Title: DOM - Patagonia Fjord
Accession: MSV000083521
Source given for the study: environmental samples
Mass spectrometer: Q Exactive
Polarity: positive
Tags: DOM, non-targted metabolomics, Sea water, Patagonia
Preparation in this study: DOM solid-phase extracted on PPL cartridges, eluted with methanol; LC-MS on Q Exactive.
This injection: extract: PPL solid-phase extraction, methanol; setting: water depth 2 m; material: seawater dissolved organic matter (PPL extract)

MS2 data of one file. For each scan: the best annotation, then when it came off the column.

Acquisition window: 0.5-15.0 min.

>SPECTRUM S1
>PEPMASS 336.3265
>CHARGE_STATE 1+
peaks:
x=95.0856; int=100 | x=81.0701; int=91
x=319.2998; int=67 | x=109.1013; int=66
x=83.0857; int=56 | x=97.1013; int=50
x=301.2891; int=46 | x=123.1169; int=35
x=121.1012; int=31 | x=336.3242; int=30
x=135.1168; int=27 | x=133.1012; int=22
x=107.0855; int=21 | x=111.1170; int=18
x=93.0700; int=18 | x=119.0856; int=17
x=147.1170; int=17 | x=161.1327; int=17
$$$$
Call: Peaks explained: 95.0856 C7H11+, 81.0701 C6H9+. C22H42NO+; most likely C22H41NO as [M+H]+. No structure assigned. Elutes at 11.8 min.

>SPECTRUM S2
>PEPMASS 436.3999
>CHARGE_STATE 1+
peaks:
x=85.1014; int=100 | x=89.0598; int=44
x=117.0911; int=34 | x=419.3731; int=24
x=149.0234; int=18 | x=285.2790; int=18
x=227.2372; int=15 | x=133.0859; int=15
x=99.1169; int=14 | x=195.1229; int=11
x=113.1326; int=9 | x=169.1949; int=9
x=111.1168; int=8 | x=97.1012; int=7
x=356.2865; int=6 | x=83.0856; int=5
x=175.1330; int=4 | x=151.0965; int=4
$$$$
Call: Assigned ions: 419.3731 C24H51O5+, 227.2372 C15H31O+, 195.1229 C8H19O5+, 117.0911 C6H13O2+, 99.1169 C7H15+, 85.1014 C6H13+. C24H54NO5+; most likely C24H50O5 as [M+NH4]+. No structure assigned. Likely class: Organooxygen compounds. Elutes at 11.9 min.
Chance of each structure for C24H50O5 [M+NH4]+: 2-[2-[2-(2-hexadecoxyethoxy)ethoxy]ethoxy]ethanol, CCCCCCCCCCCCCCCCOCCOCCOCCOCCO: 43% | CCCCCCCCCCCCOCC(C)OCC(C)OCC(C)OCC(C)O: 8% | CCCCCCCCCCCCCCCOCC(C)OCCOCCOCCO (in silico): 3% | something else: 46%

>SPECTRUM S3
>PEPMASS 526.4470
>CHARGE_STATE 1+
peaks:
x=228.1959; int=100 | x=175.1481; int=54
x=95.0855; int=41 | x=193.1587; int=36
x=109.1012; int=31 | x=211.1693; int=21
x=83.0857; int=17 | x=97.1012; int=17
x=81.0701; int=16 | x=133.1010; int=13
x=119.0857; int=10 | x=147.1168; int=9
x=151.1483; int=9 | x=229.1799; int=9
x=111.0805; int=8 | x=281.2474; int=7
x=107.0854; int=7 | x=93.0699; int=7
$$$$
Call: Fragment formulas: 228.1959 C13H26NO2+, 175.1481 C13H19+, 95.0855 C7H11+. Formula only (level 4): ion C31H60NO5+; adduct uncertain. Elutes at 11.8 min.

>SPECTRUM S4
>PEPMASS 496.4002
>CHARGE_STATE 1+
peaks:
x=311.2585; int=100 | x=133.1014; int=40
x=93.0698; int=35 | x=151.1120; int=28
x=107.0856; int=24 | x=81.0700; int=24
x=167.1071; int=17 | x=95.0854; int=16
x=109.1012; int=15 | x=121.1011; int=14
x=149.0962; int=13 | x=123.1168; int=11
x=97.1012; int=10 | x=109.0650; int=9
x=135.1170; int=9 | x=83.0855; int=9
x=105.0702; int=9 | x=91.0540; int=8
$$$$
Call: Main product ions: 311.2585 C19H35O3+, 167.1071 C10H15O2+, 151.1120 C10H15O+, 107.0856 C8H11+, 93.0698 C7H9+, 81.0700 C6H9+. Composition C29H54NO5+; not identified further. Elutes at 11.8 min.

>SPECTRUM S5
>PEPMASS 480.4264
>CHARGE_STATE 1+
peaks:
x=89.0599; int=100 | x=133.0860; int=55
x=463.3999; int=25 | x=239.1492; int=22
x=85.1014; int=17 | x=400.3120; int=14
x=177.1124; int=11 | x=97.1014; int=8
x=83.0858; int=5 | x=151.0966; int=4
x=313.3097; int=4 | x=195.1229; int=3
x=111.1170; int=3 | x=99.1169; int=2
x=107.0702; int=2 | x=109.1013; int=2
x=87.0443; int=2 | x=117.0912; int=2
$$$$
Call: Fragment formulas: 463.3999 C26H55O6+, 239.1492 C10H23O6+, 97.1014 C7H13+, 85.1014 C6H13+. C26H58NO6+; most likely C26H54O6 as [M+NH4]+. No structure assigned. Elutes at 11.9 min.
Chance of each structure for C26H54O6 [M+NH4]+: 2-[2-[2-[2-(2-hexadecoxyethoxy)ethoxy]ethoxy]ethoxy]ethanol, CCCCCCCCCCCCCCCCOCCOCCOCCOCCOCCO: 54% | something else: 46%

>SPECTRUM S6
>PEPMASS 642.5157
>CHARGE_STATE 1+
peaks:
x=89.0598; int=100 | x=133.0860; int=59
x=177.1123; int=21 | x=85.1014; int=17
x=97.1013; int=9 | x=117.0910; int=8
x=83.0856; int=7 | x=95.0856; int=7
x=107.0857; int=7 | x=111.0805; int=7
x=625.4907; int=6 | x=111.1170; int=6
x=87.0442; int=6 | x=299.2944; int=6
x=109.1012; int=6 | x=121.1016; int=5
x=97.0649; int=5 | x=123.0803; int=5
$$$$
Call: C33H72NO10+; most likely C33H68O10 as [M+NH4]+. No structure assigned. Likely class: Organooxygen compounds. Elutes at 11.6 min.
Chance of each structure for C33H68O10 [M+NH4]+: CCCCCCCCCCCCCCCOCCOCCOCCOCCOCCOCCOCCOCCOCCO: 51% | something else: 49%

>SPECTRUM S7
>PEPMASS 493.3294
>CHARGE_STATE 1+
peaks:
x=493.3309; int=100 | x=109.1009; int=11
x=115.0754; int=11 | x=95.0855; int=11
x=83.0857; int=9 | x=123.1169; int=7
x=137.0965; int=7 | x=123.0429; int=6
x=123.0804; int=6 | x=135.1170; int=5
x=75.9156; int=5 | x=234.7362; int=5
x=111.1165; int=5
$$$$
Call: Composition C30H46NaO4+; not identified further. This ion alone may not settle the call. Elutes at 11.9 min.

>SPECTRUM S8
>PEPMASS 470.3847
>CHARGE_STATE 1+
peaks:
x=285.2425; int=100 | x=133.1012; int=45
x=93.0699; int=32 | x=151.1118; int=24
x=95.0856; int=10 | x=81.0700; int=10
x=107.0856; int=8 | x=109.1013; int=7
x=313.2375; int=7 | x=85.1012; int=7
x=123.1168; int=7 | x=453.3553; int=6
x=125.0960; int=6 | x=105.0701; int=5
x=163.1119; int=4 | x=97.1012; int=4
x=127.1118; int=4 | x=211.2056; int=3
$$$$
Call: Fragment formulas: 285.2425 C17H33O3+, 151.1118 C10H15O+, 107.0856 C8H11+, 95.0856 C7H11+, 93.0699 C7H9+, 81.0700 C6H9+. Composition C27H52NO5+; not identified further. Likely class: Glycerolipids. Elutes at 11.8 min.

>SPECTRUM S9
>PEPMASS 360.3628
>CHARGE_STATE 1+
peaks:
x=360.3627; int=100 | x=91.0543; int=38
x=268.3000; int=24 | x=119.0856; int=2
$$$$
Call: [M]+ of C25H46N: Cetalkonium, CCCCCCCCCCCCCCCC[N+](C)(C)Cc1ccccc1, or an isomer much like it. Likely class: Benzene and substituted derivatives. Elutes at 12.2 min.
Chance of each structure for C25H46N [M]+: Cetalkonium, CCCCCCCCCCCCCCCC[N+](C)(C)Cc1ccccc1: 97% | something else: 3%

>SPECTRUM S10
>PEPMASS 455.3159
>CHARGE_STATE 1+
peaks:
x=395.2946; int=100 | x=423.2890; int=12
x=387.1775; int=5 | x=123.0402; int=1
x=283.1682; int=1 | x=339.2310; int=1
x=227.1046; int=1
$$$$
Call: Peaks explained: 423.2890 C28H39O3+, 395.2946 C27H39O2+. Ion formula probably C29H43O4+. Elutes at 12.2 min.
Chance of each structure for C29H42O4 [M+H]+: COC(=O)C12CCC(C)(C)C(=O)C1=C1CCC3C4(C)CC(=O)CCC4CCC3(C)C1(C)CC2: 5% | COC(=O)C12CCC(C)(C)CC1C1C(=O)C=C3C4(C)CCC(=O)CC4CCC3(C)C1(C)CC2: 4% | COC(=O)C1(C)CCCC2(C)C1CCC13C=C(C(C)C)C(CC21)C1C2CC(CC2C(=O)O)C13: 3% | something else: 88%

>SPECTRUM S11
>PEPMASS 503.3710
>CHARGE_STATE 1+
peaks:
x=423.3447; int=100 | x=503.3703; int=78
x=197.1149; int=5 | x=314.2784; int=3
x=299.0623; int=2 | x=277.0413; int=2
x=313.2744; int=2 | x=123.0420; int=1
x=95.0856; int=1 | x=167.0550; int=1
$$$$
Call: C29H52NaO5+; most likely C29H52O5 as [M+Na]+. No structure assigned. This ion alone may not settle the call. Elutes at 12.0 min.

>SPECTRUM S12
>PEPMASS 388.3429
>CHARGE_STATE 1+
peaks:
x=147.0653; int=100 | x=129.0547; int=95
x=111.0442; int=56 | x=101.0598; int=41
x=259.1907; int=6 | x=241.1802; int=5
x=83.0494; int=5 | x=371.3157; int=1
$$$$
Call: Main product ions: 147.0653 C6H11O4+, 129.0547 C6H9O3+. Composition C22H46NO4+; not identified further. Likely class: Fatty Acyls. Elutes at 11.9 min.

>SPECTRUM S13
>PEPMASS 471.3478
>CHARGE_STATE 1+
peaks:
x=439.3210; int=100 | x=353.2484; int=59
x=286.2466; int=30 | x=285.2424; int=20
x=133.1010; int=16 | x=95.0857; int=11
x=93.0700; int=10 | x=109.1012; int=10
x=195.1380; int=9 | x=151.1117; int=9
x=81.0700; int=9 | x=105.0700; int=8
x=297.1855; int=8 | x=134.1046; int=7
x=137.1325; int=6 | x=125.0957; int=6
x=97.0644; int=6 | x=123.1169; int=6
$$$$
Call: Main product ions: 439.3210 C29H43O3+, 353.2484 C24H33O2+, 285.2424 C17H33O3+, 109.1012 C8H13+, 95.0857 C7H11+, 93.0700 C7H9+. Composition C30H47O4+; not identified further. Elutes at 11.9 min.

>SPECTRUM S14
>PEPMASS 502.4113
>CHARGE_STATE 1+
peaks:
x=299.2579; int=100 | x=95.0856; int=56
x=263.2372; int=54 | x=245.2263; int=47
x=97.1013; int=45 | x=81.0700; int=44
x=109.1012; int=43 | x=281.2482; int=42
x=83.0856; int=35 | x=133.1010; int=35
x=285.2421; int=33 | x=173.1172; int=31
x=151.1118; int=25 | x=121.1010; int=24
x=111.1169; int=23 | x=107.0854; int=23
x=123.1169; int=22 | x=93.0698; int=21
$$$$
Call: Main product ions: 299.2579 C18H35O3+, 263.2372 C18H31O+, 245.2263 C18H29+, 97.1013 C7H13+, 95.0856 C7H11+, 81.0700 C6H9+. C28H56NO6+; most likely C28H52O6 as [M+NH4]+. No structure assigned. Elutes at 11.7 min.

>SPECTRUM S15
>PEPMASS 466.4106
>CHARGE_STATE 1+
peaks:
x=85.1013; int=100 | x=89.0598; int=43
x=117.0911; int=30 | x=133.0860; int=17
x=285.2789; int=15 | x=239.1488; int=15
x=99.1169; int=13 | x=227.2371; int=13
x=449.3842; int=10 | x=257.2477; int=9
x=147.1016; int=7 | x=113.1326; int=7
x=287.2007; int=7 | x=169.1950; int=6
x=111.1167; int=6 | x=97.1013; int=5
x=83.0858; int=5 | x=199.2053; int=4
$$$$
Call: Main product ions: 449.3842 C25H53O6+, 239.1488 C10H23O6+, 227.2371 C15H31O+, 117.0911 C6H13O2+, 99.1169 C7H15+, 85.1013 C6H13+. C25H56NO6+; most likely C25H52O6 as [M+NH4]+. No structure assigned. Likely class: Organooxygen compounds. Elutes at 11.6 min.
Chance of each structure for C25H52O6 [M+NH4]+: CCCCCCCCCCOCC(C)OCC(C)OCC(C)OCC(C)OCC(C)O (in silico): 19% | CCCCCCCCCCOC(C)COC(C)COC(C)COC(C)COC(C)CO: 4% | something else: 77%

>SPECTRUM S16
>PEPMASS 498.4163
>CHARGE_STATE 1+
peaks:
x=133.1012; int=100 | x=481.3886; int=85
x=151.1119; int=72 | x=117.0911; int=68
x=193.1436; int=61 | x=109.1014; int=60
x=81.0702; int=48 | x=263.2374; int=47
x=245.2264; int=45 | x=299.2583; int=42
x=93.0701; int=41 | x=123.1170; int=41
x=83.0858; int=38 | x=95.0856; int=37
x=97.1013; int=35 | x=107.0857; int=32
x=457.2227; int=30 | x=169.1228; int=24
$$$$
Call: Fragment formulas: 481.3886 C29H53O5+, 193.1436 C9H21O4+, 151.1119 C10H15O+, 117.0911 C6H13O2+, 109.1014 C8H13+, 81.0702 C6H9+. C29H56NO5+; most likely C29H52O5 as [M+NH4]+. No structure assigned. Elutes at 12.0 min.
